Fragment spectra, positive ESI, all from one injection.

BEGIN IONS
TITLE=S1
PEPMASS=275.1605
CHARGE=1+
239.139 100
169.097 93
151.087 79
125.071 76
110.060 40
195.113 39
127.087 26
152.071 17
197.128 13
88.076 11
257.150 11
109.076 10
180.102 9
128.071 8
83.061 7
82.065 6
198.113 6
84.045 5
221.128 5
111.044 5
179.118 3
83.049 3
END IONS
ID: Main product ions: 239.139 C12H19N2O3+, 195.113 C10H15N2O2+, 169.097 C8H13N2O2+, 151.087 C8H11N2O+, 125.071 C6H9N2O+, 110.060 C6H8NO+. C12H23N2O5+; most likely C12H22N2O5 as [M+H]+. No structure assigned. Likely class: Organooxygen compounds. (p = 1.00). Eluted at 33 s.

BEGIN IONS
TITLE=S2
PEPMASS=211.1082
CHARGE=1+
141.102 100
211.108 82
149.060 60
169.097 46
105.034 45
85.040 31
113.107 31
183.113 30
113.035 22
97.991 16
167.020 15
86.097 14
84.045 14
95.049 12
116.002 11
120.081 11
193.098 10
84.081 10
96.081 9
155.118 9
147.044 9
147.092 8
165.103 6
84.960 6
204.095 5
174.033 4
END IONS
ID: Main product ions: 169.097 C8H13N2O2+, 149.060 C9H9O2+, 141.102 C7H13N2O+. Ion formula C10H15N2O3+; adduct and structure open. Likely class: Carboxylic acids and derivatives. (p = 0.94). Eluted at 46 s.

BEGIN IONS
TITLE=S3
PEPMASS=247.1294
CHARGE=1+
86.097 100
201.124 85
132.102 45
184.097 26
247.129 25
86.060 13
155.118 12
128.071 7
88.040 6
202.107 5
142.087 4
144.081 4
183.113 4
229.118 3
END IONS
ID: Fragments: 201.124 C9H17N2O3+, 184.097 C9H14NO3+, 132.102 C6H14NO2+, 86.097 C5H12N+. C10H19N2O5+; most likely C10H18N2O5 as [M+H]+. No structure assigned. (p = 0.96). Eluted at 44 s.
Possible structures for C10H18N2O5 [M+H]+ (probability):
- 0.43 beta-Aspartylleucine, CC(C)CC(NC(=O)CC(N)C(=O)O)C(=O)O
- 0.03 Asp-Ile, CCC(C)C(NC(=O)C(N)CC(=O)O)C(=O)O
- 0.54 other

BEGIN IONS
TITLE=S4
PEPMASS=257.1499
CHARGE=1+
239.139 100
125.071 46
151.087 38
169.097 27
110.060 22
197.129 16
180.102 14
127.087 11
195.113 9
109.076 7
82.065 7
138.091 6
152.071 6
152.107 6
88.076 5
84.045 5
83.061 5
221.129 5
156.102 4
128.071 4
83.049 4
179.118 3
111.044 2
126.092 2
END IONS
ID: Ion formula C12H21N2O4+; adduct and structure open. Another ion of the same compound would help confirm this. (p = 0.93). Eluted at 34 s.

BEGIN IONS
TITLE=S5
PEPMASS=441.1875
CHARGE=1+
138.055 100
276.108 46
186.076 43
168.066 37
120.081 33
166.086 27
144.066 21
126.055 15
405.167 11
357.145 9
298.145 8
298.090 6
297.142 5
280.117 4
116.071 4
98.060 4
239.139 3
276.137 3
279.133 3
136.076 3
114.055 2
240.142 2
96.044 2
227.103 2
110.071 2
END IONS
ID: Fragment formulas: 276.108 C11H18NO7+, 186.076 C8H12NO4+, 168.066 C8H10NO3+, 138.055 C7H8NO2+. C20H29N2O9+; most likely C20H28N2O9 as [M+H]+. No structure assigned. (p = 0.98). Eluted at 38 s.

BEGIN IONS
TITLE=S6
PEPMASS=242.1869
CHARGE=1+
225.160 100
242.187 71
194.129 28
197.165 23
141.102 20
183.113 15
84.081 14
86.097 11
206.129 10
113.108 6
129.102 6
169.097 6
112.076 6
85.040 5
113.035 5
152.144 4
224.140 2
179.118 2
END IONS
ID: Fragments: 225.160 C12H21N2O2+, 194.129 C10H16N3O+. C12H24N3O2+; most likely C12H23N3O2 as [M+H]+. No structure assigned. (p = 0.84). Eluted at 47 s.
Possible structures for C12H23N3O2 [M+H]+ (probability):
- 0.22 3-(4-aminobutyl)-6-(2-methylpropyl)piperazine-2,5-dione, CC(C)CC1NC(=O)C(CCCCN)NC1=O
- 0.03 3-(4-aminobutyl)-6-[(2S)-butan-2-yl]piperazine-2,5-dione, CCC(C)C1NC(=O)C(CCCCN)NC1=O (in silico)
- 0.75 other

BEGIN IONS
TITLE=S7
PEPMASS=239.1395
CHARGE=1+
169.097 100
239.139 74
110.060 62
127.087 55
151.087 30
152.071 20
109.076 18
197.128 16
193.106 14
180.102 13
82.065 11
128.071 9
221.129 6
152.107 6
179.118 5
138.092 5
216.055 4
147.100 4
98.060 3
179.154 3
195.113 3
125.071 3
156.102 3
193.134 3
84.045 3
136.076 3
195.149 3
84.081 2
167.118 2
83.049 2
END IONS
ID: Fragments: 169.097 C8H13N2O2+, 152.071 C8H10NO2+, 151.087 C8H11N2O+, 127.087 C6H11N2O+, 110.060 C6H8NO+, 109.076 C6H9N2+. Ion formula C12H19N2O3+; adduct and structure open. (p = 0.95). Eluted at 39 s.

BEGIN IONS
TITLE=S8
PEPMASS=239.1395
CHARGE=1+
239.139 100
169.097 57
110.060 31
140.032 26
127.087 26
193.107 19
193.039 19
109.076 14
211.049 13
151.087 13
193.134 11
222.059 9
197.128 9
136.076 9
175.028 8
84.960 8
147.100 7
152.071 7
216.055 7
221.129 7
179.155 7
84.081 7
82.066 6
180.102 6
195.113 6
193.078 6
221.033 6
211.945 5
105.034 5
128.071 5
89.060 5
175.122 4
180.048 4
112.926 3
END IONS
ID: Peaks explained: 169.097 C8H13N2O2+, 110.060 C6H8NO+. Ion formula C12H19N2O3+; adduct and structure open. (p = 0.98). Eluted at 45 s.

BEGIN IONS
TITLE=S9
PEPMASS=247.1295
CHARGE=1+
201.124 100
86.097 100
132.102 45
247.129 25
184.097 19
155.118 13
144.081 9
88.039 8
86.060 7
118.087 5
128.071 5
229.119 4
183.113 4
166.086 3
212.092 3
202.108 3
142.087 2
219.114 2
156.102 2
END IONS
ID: Fragment formulas: 201.124 C9H17N2O3+, 86.097 C5H12N+. C10H19N2O5+; most likely C10H18N2O5 as [M+H]+. No structure assigned. (p = 0.96). Eluted at 49 s.
Possible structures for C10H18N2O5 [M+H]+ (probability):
- 0.43 beta-Aspartylleucine, CC(C)CC(NC(=O)CC(N)C(=O)O)C(=O)O
- 0.03 Asp-Ile, CCC(C)C(NC(=O)C(N)CC(=O)O)C(=O)O
- 0.54 other

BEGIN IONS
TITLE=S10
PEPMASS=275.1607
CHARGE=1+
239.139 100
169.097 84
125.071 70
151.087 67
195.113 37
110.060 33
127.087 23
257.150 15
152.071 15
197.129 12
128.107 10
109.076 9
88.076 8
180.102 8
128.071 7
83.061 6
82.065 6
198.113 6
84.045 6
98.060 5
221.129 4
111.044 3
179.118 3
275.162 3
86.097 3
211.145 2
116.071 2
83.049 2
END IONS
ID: Assigned ions: 239.139 C12H19N2O3+, 169.097 C8H13N2O2+. C12H23N2O5+; most likely C12H22N2O5 as [M+H]+. No structure assigned. Likely class: Organooxygen compounds. (p = 1.00). Eluted at 44 s.

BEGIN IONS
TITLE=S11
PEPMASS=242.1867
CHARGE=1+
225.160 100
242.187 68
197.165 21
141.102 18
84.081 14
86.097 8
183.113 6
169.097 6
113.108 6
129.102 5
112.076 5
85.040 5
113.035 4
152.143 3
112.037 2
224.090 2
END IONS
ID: Assigned ions: 225.160 C12H21N2O2+, 197.165 C11H21N2O+, 141.102 C7H13N2O+. C12H24N3O2+; most likely C12H23N3O2 as [M+H]+. No structure assigned. (p = 0.74). Eluted at 42 s.
Possible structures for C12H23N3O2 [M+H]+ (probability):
- 0.40 3-(4-aminobutyl)-6-(2-methylpropyl)piperazine-2,5-dione, CC(C)CC1NC(=O)C(CCCCN)NC1=O
- 0.10 3-(4-aminobutyl)-6-[(2S)-butan-2-yl]piperazine-2,5-dione, CCC(C)C1NC(=O)C(CCCCN)NC1=O (in silico)
- 0.50 other

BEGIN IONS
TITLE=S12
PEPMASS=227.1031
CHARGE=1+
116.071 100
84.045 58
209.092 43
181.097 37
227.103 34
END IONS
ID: Fragment formulas: 116.071 C5H10NO2+, 84.045 C4H6NO+. Tentative: PyroGlu-Pro (C10H14N2O4, [M+H]+), O=C1CCC(C(=O)N2CCCC2C(=O)O)N1, or a close isomer. Class: Organic acids and derivatives > Carboxylic acids and derivatives. Eluted at 37 s.

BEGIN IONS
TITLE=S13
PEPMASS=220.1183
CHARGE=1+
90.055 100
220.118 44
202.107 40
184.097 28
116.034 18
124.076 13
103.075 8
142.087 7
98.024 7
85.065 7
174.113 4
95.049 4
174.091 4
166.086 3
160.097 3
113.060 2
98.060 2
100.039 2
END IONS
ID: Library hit: pantothenic acid; C9H17NO5; [M+H]+; CC(C)(CO)C(O)C(=O)NCCC(=O)O. Belongs to Organic oxygen compounds / Organooxygen compounds. Eluted at 40 s.

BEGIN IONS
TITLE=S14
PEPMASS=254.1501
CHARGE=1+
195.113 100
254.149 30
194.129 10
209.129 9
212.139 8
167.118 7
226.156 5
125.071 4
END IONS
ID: Main product ions: 212.139 C10H18N3O2+, 209.129 C11H17N2O2+, 195.113 C10H15N2O2+, 194.129 C10H16N3O+. C12H20N3O3+; most likely C12H19N3O3 as [M+H]+. No structure assigned. (p = 0.97). Eluted at 47 s.
Possible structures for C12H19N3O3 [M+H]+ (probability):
- 0.22 CC(=O)NCCCC1NC(=O)C2CCCN2C1=O (in silico)
- 0.78 other

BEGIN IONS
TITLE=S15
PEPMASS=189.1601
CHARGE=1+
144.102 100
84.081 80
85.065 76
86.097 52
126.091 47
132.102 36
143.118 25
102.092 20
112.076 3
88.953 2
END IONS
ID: Ion formula C9H21N2O2+; adduct and structure open. (p = 0.98). Eluted at 41 s.
Possible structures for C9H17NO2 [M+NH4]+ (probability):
- 0.45 N-(4-oxopentyl)butanamide, CCCC(=O)NCCCC(C)=O
- 0.55 other

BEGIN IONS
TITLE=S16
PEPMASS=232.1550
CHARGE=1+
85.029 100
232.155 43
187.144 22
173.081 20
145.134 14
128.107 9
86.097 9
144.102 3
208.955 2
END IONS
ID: acylcarnitine; CAR 4:0; C11H21NO4; [M+H]+. Eluted at 49 s.

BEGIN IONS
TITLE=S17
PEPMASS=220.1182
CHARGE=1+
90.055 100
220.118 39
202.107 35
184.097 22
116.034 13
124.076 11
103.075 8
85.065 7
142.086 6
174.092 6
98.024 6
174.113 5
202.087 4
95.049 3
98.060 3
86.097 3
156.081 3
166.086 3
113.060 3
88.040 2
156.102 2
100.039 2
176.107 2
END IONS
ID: Fragments: 202.107 C9H16NO4+, 184.097 C9H14NO3+, 124.076 C7H10NO+, 116.034 C4H6NO3+, 103.075 C5H11O2+, 90.055 C3H8NO2+. pantothenic acid, C9H17NO5, [M+H]+, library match (level 2). SMILES C(O)C(C)(C)C(O)C(=O)NCCC(=O)O. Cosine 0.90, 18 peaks. Eluted at 45 s.

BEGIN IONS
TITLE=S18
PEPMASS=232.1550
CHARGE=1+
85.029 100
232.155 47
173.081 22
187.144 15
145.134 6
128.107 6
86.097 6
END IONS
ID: Assigned ions: 173.081 C8H13O4+, 85.029 C4H5O2+. acylcarnitine; CAR 4:0; C11H21NO4; [M+H]+. Branching and the place of the chain on the backbone are not determined. Eluted at 43 s.

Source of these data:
Sample origin: Bacillus subtilis
MS platform: Q Exactive
Study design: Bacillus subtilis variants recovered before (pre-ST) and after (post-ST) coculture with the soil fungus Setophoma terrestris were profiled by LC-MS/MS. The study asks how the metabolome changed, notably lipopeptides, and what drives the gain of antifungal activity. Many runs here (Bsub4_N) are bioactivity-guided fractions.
Project: Bacillus-Fungus interaction IV
Accession: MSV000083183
